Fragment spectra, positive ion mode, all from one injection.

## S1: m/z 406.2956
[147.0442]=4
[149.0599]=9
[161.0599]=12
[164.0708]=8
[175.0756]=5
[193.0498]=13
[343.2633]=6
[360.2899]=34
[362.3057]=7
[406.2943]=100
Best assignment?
Ion C24H40NO4+, likely [M+H]+ of C24H39NO4; structure open. Confidence 0.86. Retention time: 532 s.
Assigned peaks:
- 406.2943: precursor
- 362.3057: C23H40NO2+
- 360.2899: C23H38NO2+
- 343.2633: C23H35O2+
- 193.0498: C10H9O4+
- 175.0756: C11H11O2+
- 164.0708: C9H10NO2+
- 161.0599: C10H9O2+
- 149.0599: C9H9O2+
- 147.0442: C9H7O2+

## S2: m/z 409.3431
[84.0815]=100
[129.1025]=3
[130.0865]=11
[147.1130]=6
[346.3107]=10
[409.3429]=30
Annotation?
Ion C24H45N2O3+, likely [M+H]+ of C24H44N2O3; structure open. Confidence 0.99. Retention time: 533 s.
Assigned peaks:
- 409.3429: precursor
- 346.3107: C23H40NO+
- 147.1130: C6H15N2O2+
- 130.0865: C6H12NO2+
- 84.0815: C5H10N+

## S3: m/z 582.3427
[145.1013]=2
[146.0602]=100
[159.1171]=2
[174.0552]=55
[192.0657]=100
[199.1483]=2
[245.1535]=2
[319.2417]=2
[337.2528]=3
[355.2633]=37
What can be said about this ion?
Ion C34H48NO7+, likely [M+H]+ of C34H47NO7; structure open. Likely class: Steroids and steroid derivatives. Confidence 0.97. Retention time: 534 s.
Assigned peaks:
- 355.2633: C24H35O2+
- 192.0657: C10H10NO3+
- 174.0552: C10H8NO2+
- 146.0602: C9H8NO+
Candidates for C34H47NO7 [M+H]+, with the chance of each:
- CC(CCC(=O)O)C1CCC2C3C(O)CC4CC(OC(=O)CC5C(=O)Nc6ccccc65)CCC4(C)C3CC(O)C12C (in silico) (0.17)
- none of these (0.83)

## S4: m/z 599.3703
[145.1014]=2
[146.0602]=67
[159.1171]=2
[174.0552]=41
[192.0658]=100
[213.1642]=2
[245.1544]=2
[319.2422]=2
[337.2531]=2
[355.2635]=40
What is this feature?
Ion C34H51N2O7+, likely [M+NH4]+ of C34H47NO7; structure open. Confidence 0.98. Retention time: 535 s.
Assigned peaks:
- 355.2635: C24H35O2+
- 192.0658: C10H10NO3+
- 174.0552: C10H8NO2+
- 146.0602: C9H8NO+
Candidates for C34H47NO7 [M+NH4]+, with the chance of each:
- CC(CCC(=O)O)C1CCC2C3C(O)CC4CC(OC(=O)CC5C(=O)Nc6ccccc65)CCC4(C)C3CC(O)C12C (in silico) (0.15)
- none of these (0.85)

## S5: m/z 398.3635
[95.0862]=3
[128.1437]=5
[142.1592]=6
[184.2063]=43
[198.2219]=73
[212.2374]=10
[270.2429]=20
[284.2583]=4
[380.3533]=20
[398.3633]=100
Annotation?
Ion formula C24H48NO3+; adduct and structure open. Confidence 0.94. Retention time: 537 s.
Assigned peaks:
- 398.3633: precursor
- 380.3533: C24H46NO2+
- 284.2583: C17H34NO2+
- 270.2429: C16H32NO2+
- 212.2374: C14H30N+
- 198.2219: C13H28N+
- 184.2063: C12H26N+
- 142.1592: C9H20N+
- 128.1437: C8H18N+
- 95.0862: C7H11+

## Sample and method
Organism or sample type: Mus musculus
Mass spectrometer: Q Exactive
Preparation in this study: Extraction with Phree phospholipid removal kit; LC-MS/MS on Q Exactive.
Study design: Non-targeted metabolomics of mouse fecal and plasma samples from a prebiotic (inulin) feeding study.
Treatment: inulin prebiotic
Material: feces
Extract: Phree phospholipid removal kit
Project: Plasma and Fecal Samples
